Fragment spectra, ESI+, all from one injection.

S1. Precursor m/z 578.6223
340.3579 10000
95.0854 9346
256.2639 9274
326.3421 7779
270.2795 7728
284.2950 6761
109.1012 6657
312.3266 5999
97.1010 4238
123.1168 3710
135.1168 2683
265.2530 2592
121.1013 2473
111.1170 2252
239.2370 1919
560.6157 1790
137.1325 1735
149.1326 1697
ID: Likely formula C39H79NO ([M+H]+, ion C39H80NO+). Confidence 0.96. RT = 4063 s.
Peak formulas, by exact mass: 340.3579 C22H46NO+; 326.3421 C21H44NO+; 312.3266 C20H42NO+; 284.2950 C18H38NO+; 270.2795 C17H36NO+; 265.2530 C18H33O+; 256.2639 C16H34NO+; 239.2370 C16H31O+; 149.1326 C11H17+; 137.1325 C10H17+; 135.1168 C10H15+; 123.1168 C9H15+; 121.1013 C9H13+; 111.1170 C8H15+; 109.1012 C8H13+; 97.1010 C7H13+; 95.0854 C7H11+
Chance of each structure for C39H79NO [M+H]+: N-octadecylhenicosanamide, CCCCCCCCCCCCCCCCCCCCC(=O)NCCCCCCCCCCCCCCCCCC (0.15); nonatriacontanamide, CCCCCCCCCCCCCCCCCCCCCCCCCCCCCCCCCCCCCCC(N)=O (0.09); other (0.76)

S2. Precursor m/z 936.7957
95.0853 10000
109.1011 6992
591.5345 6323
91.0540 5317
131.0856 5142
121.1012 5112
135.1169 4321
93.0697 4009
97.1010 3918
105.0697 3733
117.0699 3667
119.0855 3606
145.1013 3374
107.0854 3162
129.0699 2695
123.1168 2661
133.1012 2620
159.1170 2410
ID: Likely formula C60H102O6 ([M+NH4]+, ion C60H106NO6+). Likely class: Glycerolipids. Confidence 0.97. RT = 4238 s.
Peak formulas, by exact mass: 591.5345 C38H71O4+; 159.1170 C12H15+; 145.1013 C11H13+; 135.1169 C10H15+; 133.1012 C10H13+; 131.0856 C10H11+; 129.0699 C10H9+; 123.1168 C9H15+; 121.1012 C9H13+; 119.0855 C9H11+; 117.0699 C9H9+; 109.1011 C8H13+; 107.0854 C8H11+; 105.0697 C8H9+; 97.1010 C7H13+; 95.0853 C7H11+; 93.0697 C7H9+; 91.0540 C7H7+

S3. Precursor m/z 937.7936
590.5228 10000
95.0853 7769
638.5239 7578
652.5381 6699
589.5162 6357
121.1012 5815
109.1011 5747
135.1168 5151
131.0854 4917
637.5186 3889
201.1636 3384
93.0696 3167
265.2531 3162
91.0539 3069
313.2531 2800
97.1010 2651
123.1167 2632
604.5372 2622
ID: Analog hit: TG 57:7 | [M+NH4]+ | delta +0.9952 | +N -CH. Formula C59H101NO6, [M+NH4]+. Treat the relationship as a lead only. RT = 4214 s.
Peak formulas, by exact mass: 637.5186 C42H69O4+; 313.2531 C22H33O+; 265.2531 C18H33O+; 201.1636 C15H21+; 135.1168 C10H15+; 131.0854 C10H11+; 123.1167 C9H15+; 121.1012 C9H13+; 109.1011 C8H13+; 97.1010 C7H13+; 95.0853 C7H11+; 93.0696 C7H9+; 91.0539 C7H7+

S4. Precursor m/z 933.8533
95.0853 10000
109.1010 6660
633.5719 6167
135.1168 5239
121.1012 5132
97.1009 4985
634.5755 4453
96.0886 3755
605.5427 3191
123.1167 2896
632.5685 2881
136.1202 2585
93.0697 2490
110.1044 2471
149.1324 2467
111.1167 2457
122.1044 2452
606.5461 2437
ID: Ion C58H113N2O6+; neutral C58H109NO6, RDBE 5; structure open. RT = 4320 s.
Peak formulas, by exact mass: 634.5755 C40H76NO4+; 606.5461 C38H72NO4+; 149.1324 C11H17+; 135.1168 C10H15+; 123.1167 C9H15+; 121.1012 C9H13+; 111.1167 C8H15+; 109.1010 C8H13+; 97.1009 C7H13+; 95.0853 C7H11+; 93.0697 C7H9+

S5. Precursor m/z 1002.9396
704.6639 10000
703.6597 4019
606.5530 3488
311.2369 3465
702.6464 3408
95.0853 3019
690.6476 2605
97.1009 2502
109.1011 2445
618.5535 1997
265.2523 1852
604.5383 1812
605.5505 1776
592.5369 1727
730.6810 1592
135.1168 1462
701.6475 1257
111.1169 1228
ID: Level 3: TG 61:2 | C64H120O6 | [M+NH4]+. RT = 4434 s.
Peak formulas, by exact mass: 730.6810 C48H90O4+•; 703.6597 C46H87O4+; 605.5505 C39H73O4+; 311.2369 C22H31O+; 265.2523 C18H33O+; 135.1168 C10H15+; 111.1169 C8H15+; 109.1011 C8H13+; 97.1009 C7H13+; 95.0853 C7H11+

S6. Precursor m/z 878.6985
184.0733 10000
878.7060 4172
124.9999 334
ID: Likely formula C52H96NO7P ([M+H]+, ion C52H97NO7P+). Likely class: Glycerophospholipids. Confidence 0.92. RT = 3883 s.
Peak formulas, by exact mass: 878.7060 C52H97NO7P+ (precursor); 184.0733 C5H15NO4P+

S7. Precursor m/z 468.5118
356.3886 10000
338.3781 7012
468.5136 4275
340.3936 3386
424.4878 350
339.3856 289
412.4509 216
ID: Likely formula C31H66NO ([M]+, ion C31H66NO+). Confidence 0.85. RT = 4204 s.
Peak formulas, by exact mass: 468.5136 C31H66NO+ (precursor); 356.3886 C23H50NO+; 340.3936 C23H50N+; 338.3781 C23H48N+

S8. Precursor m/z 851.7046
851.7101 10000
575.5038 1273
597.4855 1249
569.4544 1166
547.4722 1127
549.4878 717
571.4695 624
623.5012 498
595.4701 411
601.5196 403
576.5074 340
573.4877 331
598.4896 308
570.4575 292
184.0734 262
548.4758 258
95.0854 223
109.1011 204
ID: Likely formula C53H96O6 ([M+Na]+, ion C53H96NaO6+). Likely class: Glycerolipids. Confidence 0.95. RT = 4190 s.
Peak formulas, by exact mass: 851.7101 C53H96NaO6+ (precursor); 623.5012 C39H68NaO4+; 601.5196 C39H69O4+; 595.4701 C37H64NaO4+; 575.5038 C37H67O4+; 549.4878 C35H65O4+; 547.4722 C35H63O4+; 184.0734 C9H12O4+•; 109.1011 C8H13+; 95.0854 C7H11+

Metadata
Sample origin: Homo sapiens
MS platform: LTQ Orbitrap Velos
Sample: material: Calu-3 2B4 cells; method: lipidomics, positive mode; treatment: MERS-CoV delta4b mutant infection; time: 0 hours
Study: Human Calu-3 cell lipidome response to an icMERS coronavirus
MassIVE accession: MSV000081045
